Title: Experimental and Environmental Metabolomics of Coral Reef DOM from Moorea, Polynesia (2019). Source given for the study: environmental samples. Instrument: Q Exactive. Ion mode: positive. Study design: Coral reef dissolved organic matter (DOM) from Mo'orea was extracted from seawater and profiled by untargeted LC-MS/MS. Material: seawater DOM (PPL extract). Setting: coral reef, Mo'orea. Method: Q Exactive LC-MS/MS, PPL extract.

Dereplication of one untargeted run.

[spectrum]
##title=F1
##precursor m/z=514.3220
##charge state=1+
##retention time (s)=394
79.0545 ; intensité 2
81.0701 ; intensité 14 "C6H9+"
83.0857 ; intensité 4
87.0442 ; intensité 15 "C4H7O2+"
89.0598 ; intensité 80 "C4H9O2+"
95.0492 ; intensité 2
95.0858 ; intensité 2
99.0441 ; intensité 100 "C5H7O2+"
99.0805 ; intensité 27 "C6H11O+"
103.0754 ; intensité 2
107.0701 ; intensité 2
107.0856 ; intensité 2
117.0548 ; intensité 4 "C5H9O3+"
131.0704 ; intensité 4 "C6H11O3+"
133.0860 ; intensité 68 "C6H13O3+"
143.0703 ; intensité 3
143.1067 ; intensité 9 "C8H15O2+"
151.0968 ; intensité 4
177.1123 ; intensité 12 "C8H17O4+"
187.1328 ; intensité 4
195.1223 ; intensité 4 "C8H19O5+"
215.1275 ; intensité 6 "C11H19O4+"
231.1590 ; intensité 6 "C12H23O4+"
259.1541 ; intensité 7 "C13H23O5+"
303.1807 ; intensité 15
347.2067 ; intensité 9
391.2309 ; intensité 2
497.2968 ; intensité 11 "C23H45O11+ loss of NH3"
Annotation: C23H48NO11+; most likely C23H44O11 as [M+NH4]+. No structure assigned.

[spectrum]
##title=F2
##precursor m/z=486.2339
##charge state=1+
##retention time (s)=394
89.0598 ; intensité 31 "C4H9O2+"
95.0493 ; intensité 30 "C6H7O+"
95.0857 ; intensité 30 "C7H11+"
99.0441 ; intensité 37 "C5H7O2+"
101.0598 ; intensité 100 "C5H9O2+"
109.0651 ; intensité 31 "C7H9O+"
135.0803 ; intensité 34 "C9H11O+"
145.1009 ; intensité 30 "C11H13+"
151.0755 ; intensité 27 "C9H11O2+"
173.0963 ; intensité 34 "C12H13O+"
181.0860 ; intensité 28 "C10H13O3+"
187.1121 ; intensité 30 "C13H15O+"
215.1069 ; intensité 28 "C14H15O2+"
313.1440 ; intensité 29
327.1592 ; intensité 31 "C20H23O4+"
345.1703 ; intensité 38 "C20H25O5+"
355.1542 ; intensité 31 "C21H23O5+"
373.1653 ; intensité 42 "C21H25O6+"
387.1820 ; intensité 47
391.1801 ; intensité 41
401.1591 ; intensité 31 "C22H25O7+ loss of CH11NO3"
401.2066 ; intensité 70
405.1953 ; intensité 49
415.1710 ; intensité 37
419.1744 ; intensité 39
433.1851 ; intensité 60 "C23H29O8+ loss of 2 H2O + NH3"
451.1534 ; intensité 28
451.2040 ; intensité 52
Annotation: C23H36NO10+; most likely C23H32O10 as [M+NH4]+. No structure assigned.

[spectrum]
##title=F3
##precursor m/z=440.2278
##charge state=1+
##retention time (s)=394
95.0856 ; intensité 36 "C7H11+"
99.0441 ; intensité 28 "C5H7O2+"
119.0857 ; intensité 26 "C9H11+"
253.1592 ; intensité 31
271.1333 ; intensité 28
281.1536 ; intensité 47 "C19H21O2+"
299.1284 ; intensité 34
299.1642 ; intensité 48 "C19H23O3+"
309.1488 ; intensité 40 "C20H21O3+"
313.1434 ; intensité 31 "C19H21O4+"
313.1803 ; intensité 32 "C20H25O3+"
327.1223 ; intensité 32 "C19H19O5+"
327.1596 ; intensité 43 "C20H23O4+"
331.1543 ; intensité 34 "C19H23O5+"
341.1750 ; intensité 52 "C21H25O4+ loss of CH9NO4"
345.1334 ; intensité 38 "C19H21O6+ loss of C3H13NO2"
345.1706 ; intensité 47 "C20H25O5+ loss of C2H9NO3"
359.1485 ; intensité 52 "C20H23O6+ loss of C2H11NO2"
359.1863 ; intensité 75 "C21H27O5+ loss of CH7NO3"
369.1698 ; intensité 39 "C22H25O5+ loss of H9NO3"
377.1595 ; intensité 58 "C20H25O7+ loss of C2H9NO"
377.1976 ; intensité 35
387.1421 ; intensité 28
387.1804 ; intensité 91 "C22H27O6+ loss of 2 H2O + NH3"
405.1533 ; intensité 90
405.1919 ; intensité 100 "C22H29O7+ loss of H2O + NH3"
423.1638 ; intensité 56
423.2144 ; intensité 50
Annotation: C22H34NO8+; most likely C22H30O8 as [M+NH4]+. No structure assigned.

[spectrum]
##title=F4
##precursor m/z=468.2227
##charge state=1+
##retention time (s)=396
93.0699 ; intensité 4 "C7H9+"
95.0493 ; intensité 4 "C6H7O+"
99.0441 ; intensité 7 "C5H7O2+"
107.0492 ; intensité 5 "C7H7O+"
107.0855 ; intensité 4 "C8H11+"
135.0805 ; intensité 65 "C9H11O+"
145.1013 ; intensité 4 "C11H13+"
161.0961 ; intensité 5 "C11H13O+"
173.0963 ; intensité 8 "C12H13O+"
209.1173 ; intensité 100 "C12H17O3+"
283.1543 ; intensité 14 "C15H23O5+"
313.1430 ; intensité 5
327.1589 ; intensité 6 "C20H23O4+"
341.1752 ; intensité 5 "C21H25O4+"
355.1537 ; intensité 7 "C21H23O5+"
359.1486 ; intensité 4 "C20H23O6+"
369.1690 ; intensité 7 "C22H25O5+ loss of CH9NO4"
369.2068 ; intensité 4
373.1642 ; intensité 6 "C21H25O6+ loss of C2H9NO3"
387.1809 ; intensité 10 "C22H27O6+ loss of CH7NO3"
391.1788 ; intensité 4
397.1594 ; intensité 5
405.1952 ; intensité 6
415.1717 ; intensité 11
419.1732 ; intensité 5
433.1866 ; intensité 13 "C23H29O8+ loss of H2O + NH3"
451.2008 ; intensité 9
468.2266 ; intensité 6 "C23H34NO9+ (precursor)"
Annotation: C23H34NO9+; most likely C23H30O9 as [M+NH4]+. No structure assigned.

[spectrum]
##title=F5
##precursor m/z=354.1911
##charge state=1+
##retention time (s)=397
101.0598 ; intensité 26 "C5H9O2+"
107.0856 ; intensité 13 "C8H11+"
133.1013 ; intensité 13 "C10H13+"
145.1012 ; intensité 13 "C11H13+"
159.1169 ; intensité 17 "C12H15+"
171.1170 ; intensité 13 "C13H15+"
185.1326 ; intensité 12 "C14H17+"
199.1481 ; intensité 14 "C15H19+"
203.1068 ; intensité 16 "C13H15O2+"
213.1276 ; intensité 13 "C15H17O+"
227.1431 ; intensité 13 "C16H19O+"
231.1380 ; intensité 20 "C15H19O2+"
245.1537 ; intensité 25 "C16H21O2+"
255.1382 ; intensité 19 "C17H19O2+ loss of CH9NO4"
259.1330 ; intensité 19 "C16H19O3+ loss of C2H9NO3"
273.1488 ; intensité 49 "C17H21O3+ loss of CH7NO3"
277.1073 ; intensité 18 "C15H17O5+ loss of C3H11NO"
277.1434 ; intensité 16 "C16H21O4+ loss of C2H7NO2"
291.1232 ; intensité 16 "C16H19O5+ loss of C2H9NO"
291.1593 ; intensité 49 "C17H23O4+ loss of CH5NO2"
301.1435 ; intensité 39 "C18H21O4+ loss of 2 H2O + NH3"
301.1797 ; intensité 25
319.1185 ; intensité 16
319.1542 ; intensité 100 "C18H23O5+ loss of H2O + NH3"
319.1908 ; intensité 43
337.1280 ; intensité 35
337.1648 ; intensité 97 "C18H25O6+ loss of NH3"
337.2015 ; intensité 19
Annotation: C18H28NO6+; most likely C18H24O6 as [M+NH4]+. No structure assigned.

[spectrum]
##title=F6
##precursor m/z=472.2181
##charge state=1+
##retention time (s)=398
89.0598 ; intensité 20 "C4H9O2+"
99.0441 ; intensité 21 "C5H7O2+"
101.0597 ; intensité 11 "C5H9O2+"
107.0855 ; intensité 11 "C8H11+"
109.0648 ; intensité 13 "C7H9O+"
117.0547 ; intensité 100 "C5H9O3+"
117.0910 ; intensité 16 "C6H13O2+"
121.1012 ; intensité 12 "C9H13+"
135.0807 ; intensité 12 "C9H11O+"
229.1226 ; intensité 12 "C15H17O2+"
299.1645 ; intensité 12 "C19H23O3+"
313.1431 ; intensité 13 "C19H21O4+"
317.1384 ; intensité 11
331.1539 ; intensité 13 "C19H23O5+"
345.1700 ; intensité 12 "C20H25O5+"
355.2271 ; intensité 11
359.1491 ; intensité 17 "C20H23O6+"
363.1807 ; intensité 11 "C20H27O6+"
373.1642 ; intensité 11 "C21H25O6+ loss of CH9NO4"
377.1598 ; intensité 15 "C20H25O7+ loss of C2H9NO3"
383.2249 ; intensité 11
387.1405 ; intensité 11
391.1755 ; intensité 17 "C21H27O7+ loss of CH7NO3"
401.2410 ; intensité 14
405.1525 ; intensité 15
419.1623 ; intensité 16
419.2448 ; intensité 15
437.1763 ; intensité 27
Annotation: C22H34NO10+; most likely C22H30O10 as [M+NH4]+. No structure assigned.

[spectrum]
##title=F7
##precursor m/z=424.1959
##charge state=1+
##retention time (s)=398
99.0441 ; intensité 100 "C5H7O2+"
119.0858 ; intensité 8 "C9H11+"
255.1384 ; intensité 9 "C17H19O2+"
269.1531 ; intensité 8 "C18H21O2+"
283.1331 ; intensité 11 "C18H19O3+"
293.1581 ; intensité 12
297.1486 ; intensité 11 "C19H21O3+"
301.1435 ; intensité 12 "C18H21O4+"
311.1283 ; intensité 11 "C19H19O4+"
311.1647 ; intensité 8 "C20H23O3+"
315.1595 ; intensité 14 "C19H23O4+"
325.1437 ; intensité 11 "C20H21O4+ loss of CH9NO4"
325.1803 ; intensité 12
329.1386 ; intensité 15 "C19H21O5+ loss of C2H9NO3"
343.1542 ; intensité 22 "C20H23O5+ loss of CH7NO3"
343.1908 ; intensité 14
347.1497 ; intensité 10 "C19H23O6+ loss of C2H7NO2"
353.1754 ; intensité 8
357.1333 ; intensité 9 "C20H21O6+ loss of CH9NO2"
361.1652 ; intensité 23 "C20H25O6+ loss of CH5NO2"
371.1483 ; intensité 23 "C21H23O6+ loss of 2 H2O + NH3"
371.1868 ; intensité 20
375.1440 ; intensité 11 "C20H23O7+ loss of CH7NO"
389.1593 ; intensité 43 "C21H25O7+ loss of H2O + NH3"
389.1981 ; intensité 20
407.1671 ; intensité 38
407.2071 ; intensité 8
424.1959 ; intensité 14 "C21H30NO8+ (precursor)"
Annotation: C21H30NO8+; most likely C21H26O8 as [M+NH4]+. No structure assigned.

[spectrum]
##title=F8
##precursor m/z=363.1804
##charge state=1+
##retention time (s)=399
81.0701 ; intensité 61 "C6H9+"
93.0699 ; intensité 27 "C7H9+"
107.0855 ; intensité 30 "C8H11+"
119.0855 ; intensité 30 "C9H11+"
133.1013 ; intensité 28 "C10H13+"
145.1013 ; intensité 27 "C11H13+"
157.1015 ; intensité 34 "C12H13+"
159.1171 ; intensité 24 "C12H15+"
171.1169 ; intensité 32 "C13H15+"
173.0960 ; intensité 25 "C12H13O+"
211.1482 ; intensité 24 "C16H19+"
215.1066 ; intensité 26 "C14H15O2+"
225.1277 ; intensité 24 "C16H17O+"
229.1229 ; intensité 29 "C15H17O2+"
239.1441 ; intensité 25 "C17H19O+"
243.1384 ; intensité 31 "C16H19O2+"
257.1536 ; intensité 33 "C17H21O2+"
267.1382 ; intensité 25 "C18H19O2+ loss of C2H8O4"
271.1694 ; intensité 32 "C18H23O2+ loss of C2H4O4"
281.1542 ; intensité 34 "C19H21O2+ loss of CH6O4"
285.1488 ; intensité 40 "C18H21O3+ loss of C2H6O3"
299.1643 ; intensité 55 "C19H23O3+ loss of CH2O2 + H2O"
303.1598 ; intensité 24 "C18H23O4+ loss of C2H4O2"
317.1750 ; intensité 39 "C19H25O4+ loss of CH2O2"
327.1593 ; intensité 44 "C20H23O4+ loss of 2 H2O"
345.1705 ; intensité 79 "C20H25O5+ loss of H2O"
346.2049 ; intensité 29
363.1809 ; intensité 100 "C20H27O6+ (precursor)"
Annotation: Ion formula C20H27O6+; adduct and structure open.

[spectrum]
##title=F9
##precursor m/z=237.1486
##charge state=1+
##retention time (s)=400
93.0699 ; intensité 4 "C7H9+"
99.0441 ; intensité 4 "C5H7O2+"
105.0699 ; intensité 3 "C8H9+"
107.0855 ; intensité 4 "C8H11+"
109.0648 ; intensité 5 "C7H9O+"
119.0856 ; intensité 4 "C9H11+"
121.0648 ; intensité 5 "C8H9O+"
121.1012 ; intensité 3 "C9H13+"
131.0856 ; intensité 4 "C10H11+"
133.1013 ; intensité 3 "C10H13+"
135.0804 ; intensité 6 "C9H11O+"
135.1167 ; intensité 3 "C10H15+"
137.0598 ; intensité 5 "C8H9O2+"
139.0754 ; intensité 3 "C8H11O2+ loss of C6H10O"
145.1011 ; intensité 3 "C11H13+ loss of C3H8O3"
149.0963 ; intensité 3 "C10H13O+ loss of C4H8O2"
159.1169 ; intensité 26 "C12H15+ loss of C2H6O3"
161.0962 ; intensité 3 "C11H13O+ loss of C3H8O2"
163.0754 ; intensité 8 "C10H11O2+ loss of C4H10O"
173.1326 ; intensité 4 "C13H17+ loss of CH2O2 + H2O"
177.0912 ; intensité 4 "C11H13O2+ loss of C3H8O"
177.1273 ; intensité 9 "C12H17O+ loss of C2H4O2"
181.0859 ; intensité 14 "C10H13O3+ loss of C4H8"
191.1066 ; intensité 3 "C12H15O2+ loss of C2H6O"
191.1431 ; intensité 3 "C13H19O+ loss of CH2O2"
201.1274 ; intensité 3 "C14H17O+ loss of 2 H2O"
219.1379 ; intensité 11 "C14H19O2+ loss of H2O"
237.1485 ; intensité 100 "C14H21O3+ (precursor)"
Annotation: C14H21O3+; most likely C14H20O3 as [M+H]+. No structure assigned.

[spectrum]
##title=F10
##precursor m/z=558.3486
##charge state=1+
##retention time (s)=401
79.0546 ; intensité 2
81.0701 ; intensité 11 "C6H9+"
83.0857 ; intensité 3
87.0442 ; intensité 15 "C4H7O2+"
89.0598 ; intensité 86 "C4H9O2+"
99.0442 ; intensité 100 "C5H7O2+"
99.0805 ; intensité 26 "C6H11O+"
103.0754 ; intensité 2
107.0704 ; intensité 2
113.0961 ; intensité 2
117.0548 ; intensité 4
131.0704 ; intensité 4 "C6H11O3+"
133.0860 ; intensité 60 "C6H13O3+"
143.0703 ; intensité 3
143.1068 ; intensité 8 "C8H15O2+"
151.0966 ; intensité 3
177.1123 ; intensité 14 "C8H17O4+"
187.1329 ; intensité 5 "C10H19O3+"
195.1227 ; intensité 4 "C8H19O5+"
215.1269 ; intensité 2
231.1230 ; intensité 2
231.1589 ; intensité 4
239.1486 ; intensité 2
259.1547 ; intensité 3
303.1805 ; intensité 11 "C15H27O6+"
347.2070 ; intensité 8
391.2325 ; intensité 5
541.3220 ; intensité 8 "C25H49O12+ loss of NH3"
Annotation: C25H52NO12+; most likely C25H48O12 as [M+NH4]+. No structure assigned.

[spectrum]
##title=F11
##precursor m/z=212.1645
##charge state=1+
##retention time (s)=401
79.0545 ; intensité 4 "C6H7+"
81.0701 ; intensité 16 "C6H9+"
83.0857 ; intensité 18 "C6H11+"
86.0601 ; intensité 2 "C4H8NO+"
93.0700 ; intensité 15 "C7H9+"
95.0856 ; intensité 7 "C7H11+"
96.0808 ; intensité 2 "C6H10N+"
97.0649 ; intensité 8 "C6H9O+"
97.1013 ; intensité 5 "C7H13+"
98.9842 ; intensité 4
100.0757 ; intensité 4 "C5H10NO+"
107.0856 ; intensité 13 "C8H11+"
109.1012 ; intensité 5 "C8H13+"
110.0965 ; intensité 3 "C7H12N+"
111.0805 ; intensité 6 "C7H11O+"
114.0914 ; intensité 4 "C6H12NO+ loss of C6H10O"
121.1013 ; intensité 10 "C9H13+ loss of C3H9NO2"
131.0856 ; intensité 2 "C10H11+ loss of C2H11NO2"
133.1012 ; intensité 2 "C10H13+ loss of C2H9NO2"
135.1168 ; intensité 3 "C10H15+ loss of C2H7NO2"
149.1327 ; intensité 36 "C11H17+ loss of CH5NO2"
159.1171 ; intensité 6 "C12H15+ loss of 2 H2O + NH3"
166.1592 ; intensité 44 "C11H20N+ loss of CH2O2"
167.1432 ; intensité 10 "C11H19O+ loss of CH3NO"
177.1274 ; intensité 3 "C12H17O+ loss of H2O + NH3"
184.1697 ; intensité 6 "C11H22NO+ loss of CO"
194.1541 ; intensité 9 "C12H20NO+ loss of H2O"
212.1646 ; intensité 100 "C12H22NO2+ (precursor)"
Annotation: Ion formula C12H22NO2+; adduct and structure open.

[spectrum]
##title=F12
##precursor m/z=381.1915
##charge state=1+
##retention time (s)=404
81.0701 ; intensité 62 "C6H9+"
93.0699 ; intensité 57 "C7H9+"
105.0699 ; intensité 56 "C8H9+"
107.0856 ; intensité 69 "C8H11+"
109.0649 ; intensité 69 "C7H9O+"
119.0857 ; intensité 58 "C9H11+"
121.1012 ; intensité 66 "C9H13+"
123.0805 ; intensité 66 "C8H11O+"
131.0857 ; intensité 53 "C10H11+"
135.0805 ; intensité 52 "C9H11O+"
145.1014 ; intensité 61 "C11H13+"
157.1013 ; intensité 58 "C12H13+"
159.1170 ; intensité 56 "C12H15+"
171.1169 ; intensité 67 "C13H15+"
173.0963 ; intensité 56 "C12H13O+"
187.1118 ; intensité 57 "C13H15O+"
215.1072 ; intensité 53 "C14H15O2+"
257.1544 ; intensité 59 "C17H21O2+"
285.1488 ; intensité 75 "C18H21O3+ loss of C2H8O4"
291.1956 ; intensité 96 "C18H27O3+ loss of C2H2O4"
299.1643 ; intensité 70 "C19H23O3+ loss of CH6O4"
303.1594 ; intensité 65 "C18H23O4+ loss of C2H6O3"
317.1751 ; intensité 85 "C19H25O4+ loss of CH2O2 + H2O"
345.1704 ; intensité 92 "C20H25O5+ loss of 2 H2O"
346.1725 ; intensité 68
363.1809 ; intensité 100 "C20H27O6+ loss of H2O"
364.1827 ; intensité 75
381.1921 ; intensité 64 "C20H29O7+ (precursor)"
Annotation: C20H29O7+; most likely C20H28O7 as [M+H]+. No structure assigned.
